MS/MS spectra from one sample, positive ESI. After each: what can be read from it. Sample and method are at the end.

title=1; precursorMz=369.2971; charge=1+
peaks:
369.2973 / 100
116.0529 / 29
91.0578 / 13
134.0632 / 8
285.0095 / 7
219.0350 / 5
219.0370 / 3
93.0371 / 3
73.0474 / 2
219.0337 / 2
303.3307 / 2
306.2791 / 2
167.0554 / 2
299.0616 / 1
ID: Unknown. Eluted at 2052 s.

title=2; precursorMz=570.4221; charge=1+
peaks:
74.0970 / 100
89.0602 / 100 [C4H9O2+]
103.0393 / 73 [C4H7O3+]
133.0860 / 53 [C6H13O3+]
71.0862 / 35 [C5H11+]
57.0706 / 34 [C4H9+]
85.1017 / 23 [C6H13+]
87.0446 / 13 [C4H7O2+]
177.1122 / 13 [C8H17O4+]
75.1004 / 12
73.0654 / 10 [C4H9O+]
59.0498 / 9 [C3H7O+]
103.0757 / 8 [C5H11O2+]
131.0703 / 7 [C6H11O3+]
ID: Ion formula C28H60NO10+; adduct and structure open. Likely class: Carboxylic acids and derivatives. Eluted at 2058 s.

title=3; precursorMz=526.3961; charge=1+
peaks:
74.0970 / 100
89.0602 / 60 [C4H9O2+]
103.0393 / 59 [C4H7O3+]
133.0860 / 30 [C6H13O3+]
57.0706 / 25 [C4H9+]
71.0861 / 20 [C5H11+]
75.1004 / 15
85.1017 / 14 [C6H13+]
87.0446 / 12 [C4H7O2+]
103.0757 / 10 [C5H11O2+]
59.0498 / 7 [C3H7O+]
177.1121 / 6 [C8H17O4+]
219.0428 / 5
219.0410 / 5
ID: Ion formula C26H56NO9+; adduct and structure open. Likely class: Carboxylic acids and derivatives. Eluted at 2059 s.

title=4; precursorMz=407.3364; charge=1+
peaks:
89.0602 / 100
57.0706 / 32 [C4H9+]
71.0862 / 30 [C5H11+]
133.0860 / 30
85.1017 / 18 [C6H13+]
73.0654 / 5 [C4H9O+]
388.3391 / 4
74.0970 / 4
177.1121 / 4
107.0706 / 3
69.0705 / 2 [C5H9+]
99.1172 / 2 [C7H15+]
90.0635 / 2
87.0445 / 2 [C4H7O2+]
ID: [M+H]+ of Laureth-5 (C22H46O6); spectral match. C(COCCOCCO)OCCOCCOCCCCCCCCCCCC Chain, branch and double-bond positions are not determined. Compound class: Organic oxygen compounds > Organooxygen compounds. Eluted at 2063 s.

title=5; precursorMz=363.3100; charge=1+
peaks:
89.0602 / 100
57.0706 / 31 [C4H9+]
71.0862 / 27 [C5H11+]
133.0860 / 27
85.1017 / 20 [C6H13+]
107.0706 / 5 [C4H11O3+]
195.1227 / 5 [C8H19O5+]
73.0654 / 4 [C4H9O+]
151.0965 / 3 [C6H15O4+]
90.0635 / 3
219.0863 / 3
177.1122 / 3
90.9771 / 2
83.0861 / 2 [C6H11+]
ID: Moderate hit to 3,6,9,12-Tetraoxatetracosan-1-ol, CCCCCCCCCCCCOCCOCCOCCOCCO; C20H42O5 as [M+H]+. The formula is firmer than the structure. Branching and double-bond position are not determined by this spectrum. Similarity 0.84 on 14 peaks. Eluted at 2065 s.

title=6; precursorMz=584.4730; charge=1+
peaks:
89.0602 / 100 [C4H9O2+]
133.0860 / 45 [C6H13O3+]
74.0970 / 22
71.0862 / 17 [C5H11+]
57.0706 / 15 [C4H9+]
218.0649 / 12
218.0627 / 10
85.1017 / 10 [C6H13+]
218.0938 / 9
177.1121 / 9 [C8H17O4+]
218.0951 / 7
218.0926 / 5
73.0654 / 5 [C4H9O+]
303.3310 / 4
ID: Ion formula C30H66NO9+; adduct and structure open. Likely class: Organooxygen compounds. Eluted at 2081 s.

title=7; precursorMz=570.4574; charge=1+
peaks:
89.0602 / 100 [C4H9O2+]
133.0860 / 60 [C6H13O3+]
177.1122 / 14 [C8H17O4+]
74.0970 / 8
87.0446 / 4 [C4H7O2+]
57.0706 / 4 [C4H9+]
303.3306 / 3
371.2274 / 2
90.0636 / 2
107.0706 / 2
71.0861 / 2
134.0894 / 2
85.1017 / 2
130.0864 / 2
ID: C29H64NO9+; most likely C29H60O9 as [M+NH4]+. No structure assigned. Likely class: Organooxygen compounds. Eluted at 2086 s.
Ranked candidates for C29H60O9 [M+NH4]+: CCCCCCCCCCCC(C)OCCOCCOCCOCCOCCOCCOCCOCCO, p=0.26; CCCCCCCCCCCCCOCCOCCOCCOCCOCCOCCOCCOCCO, p=0.14; CCCCCCCCCCC(CC)OCCOCCOCCOCCOCCOCCOCCOCCO (in silico), p=0.04; CCCCCCC(CCCCCC)OCCOCCOCCOCCOCCOCCOCCOCCO (in silico), p=0.03; something else, p=0.53

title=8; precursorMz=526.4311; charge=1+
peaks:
89.0602 / 100
133.0860 / 59
177.1122 / 13
327.2012 / 6 [C14H31O8+]
90.0636 / 4
134.0894 / 4
87.0446 / 3
107.0706 / 3
217.0669 / 2
283.1751 / 2
130.0864 / 2
239.1489 / 1
217.0734 / 1
74.0970 / 1
ID: C27H60NO8+; most likely C27H56O8 as [M+NH4]+. No structure assigned. Likely class: Organooxygen compounds. Eluted at 2097 s.
Ranked candidates for C27H56O8 [M+NH4]+: CCCCCCCCCCCCCOCCOCCOCCOCCOCCOCCOCCO, p=0.19; CCCCCCCCCCCC(C)OCCOCCOCCOCCOCCOCCOCCO (in silico), p=0.10; something else, p=0.71

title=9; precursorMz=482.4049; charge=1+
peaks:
89.0602 / 100
133.0860 / 62
177.1122 / 12
283.1751 / 11 [C12H27O7+]
74.0971 / 9
219.0393 / 6
219.0377 / 3
341.3050 / 3
195.1228 / 3
107.0706 / 3
239.1490 / 3
57.0706 / 2
71.0862 / 2
134.0894 / 2
ID: C25H56NO7+; most likely C25H52O7 as [M+NH4]+. No structure assigned. Likely class: Organooxygen compounds. Eluted at 2101 s.
Ranked candidates for C25H52O7 [M+NH4]+: CCCCCCCCCCCCCOCCOCCOCCOCCOCCOCCO, p=0.21; CCCCCCCCCCCC(C)OCCOCCOCCOCCOCCOCCO (in silico), p=0.12; CC(C)CCCCCCCCCCOCCOCCOCCOCCOCCOCCO, p=0.03; something else, p=0.64

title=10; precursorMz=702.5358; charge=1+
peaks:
89.0602 / 100 [C4H9O2+]
133.0861 / 53 [C6H13O3+]
177.1123 / 12 [C8H17O4+]
87.0446 / 6 [C4H7O2+]
303.3308 / 4
184.0734 / 2
90.0636 / 2
73.0654 / 2
134.0894 / 2
107.0706 / 2
71.0862 / 2
226.9516 / 2
57.0706 / 1
130.0864 / 1
ID: C35H76NO12+; most likely C35H72O12 as [M+NH4]+. No structure assigned. Likely class: Organooxygen compounds. Eluted at 2102 s.
Ranked candidates for C35H72O12 [M+NH4]+: CCCCCCCCCCCCCOCCOCCOCCOCCOCCOCCOCCOCCOCCOCCOCCO, p=0.30; CC(C)CCCCCCCCCCOCCOCCOCCOCCOCCOCCOCCOCCOCCOCCOCCO, p=0.08; something else, p=0.62

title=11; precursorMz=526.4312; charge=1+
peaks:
89.0602 / 100
133.0860 / 66
177.1122 / 14
327.2013 / 6 [C14H31O8+]
107.0706 / 3
87.0446 / 3
90.0636 / 2
217.1176 / 2
134.0894 / 2
283.1751 / 2
239.1489 / 2
71.0862 / 1
57.0706 / 1
74.0971 / 1
ID: C27H60NO8+; most likely C27H56O8 as [M+NH4]+. No structure assigned. Eluted at 2119 s.
Ranked candidates for C27H56O8 [M+NH4]+: CCCCCCCCCCCCCOCCOCCOCCOCCOCCOCCOCCO, p=0.19; CCCCCCCCCCCC(C)OCCOCCOCCOCCOCCOCCOCCO (in silico), p=0.10; something else, p=0.71

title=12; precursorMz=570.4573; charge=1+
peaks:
89.0602 / 100 [C4H9O2+]
133.0860 / 60 [C6H13O3+]
177.1122 / 14 [C8H17O4+]
87.0446 / 4
371.2275 / 3
217.1787 / 3
107.0706 / 3
90.0636 / 2
134.0894 / 2
74.0970 / 2
217.1851 / 2
71.0862 / 2
130.0864 / 1
131.0704 / 1
ID: C29H64NO9+; most likely C29H60O9 as [M+NH4]+. No structure assigned. Likely class: Organooxygen compounds. Eluted at 2120 s.
Ranked candidates for C29H60O9 [M+NH4]+: CCCCCCCCCCCC(C)OCCOCCOCCOCCOCCOCCOCCOCCO, p=0.26; CCCCCCCCCCCCCOCCOCCOCCOCCOCCOCCOCCOCCO, p=0.14; CCCCCCCCCCC(CC)OCCOCCOCCOCCOCCOCCOCCOCCO (in silico), p=0.04; CCCCCCC(CCCCCC)OCCOCCOCCOCCOCCOCCOCCOCCO (in silico), p=0.03; something else, p=0.53

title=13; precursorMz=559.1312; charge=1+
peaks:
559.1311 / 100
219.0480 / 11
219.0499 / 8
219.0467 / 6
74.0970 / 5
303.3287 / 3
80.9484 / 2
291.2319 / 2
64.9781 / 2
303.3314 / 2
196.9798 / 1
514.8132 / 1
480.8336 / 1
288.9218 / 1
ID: No annotation. Eluted at 2128 s.

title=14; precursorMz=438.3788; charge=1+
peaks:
89.0602 / 100
133.0860 / 71
239.1488 / 27 [C10H23O6+]
303.3302 / 13
177.1121 / 10
195.1227 / 6 [C8H19O5+]
74.0970 / 6
151.0965 / 5 [C6H15O4+]
90.0635 / 3
57.0706 / 3
107.0706 / 3
240.1523 / 2
87.0446 / 2
134.0893 / 2
ID: C23H52NO6+; most likely C23H48O6 as [M+NH4]+. No structure assigned. Eluted at 2143 s.
Ranked candidates for C23H48O6 [M+NH4]+: 2-[2-[2-[2-(2-tridecoxyethoxy)ethoxy]ethoxy]ethoxy]ethanol, CCCCCCCCCCCCCOCCOCCOCCOCCOCCO, p=0.19; CCCCCCCCCCCC(C)OCCOCCOCCOCCOCCO (in silico), p=0.13; something else, p=0.68

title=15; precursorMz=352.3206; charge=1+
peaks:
95.0860 / 100 [C7H11+]
81.0704 / 88 [C6H9+]
67.0549 / 55 [C5H7+]
109.1015 / 55 [C8H13+]
335.2943 / 44 [C22H39O2+]
123.1170 / 32 [C9H15+]
69.0705 / 31 [C5H9+]
83.0861 / 29 [C6H11+]
93.0371 / 27
97.1016 / 22 [C7H13+]
57.0706 / 21 [C4H9+]
91.0578 / 20
219.0394 / 16
121.1014 / 16 [C9H13+]
ID: C22H42NO2+; most likely C22H38O2 as [M+NH4]+. No structure assigned. Likely class: Fatty Acyls. Eluted at 2157 s.

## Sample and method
Source: Vipera
Mass spectrometer: Q Exactive HF
Preparation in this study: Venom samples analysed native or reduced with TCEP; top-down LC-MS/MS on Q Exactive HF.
Study design: Top-down proteomics of venoms from twelve Turkish viper species. Each venom was analysed native and after reduction with TCEP to characterise venom proteoforms including disulfide-bonded ones.
Material: venom
Treatment: reduced with TCEP
Study: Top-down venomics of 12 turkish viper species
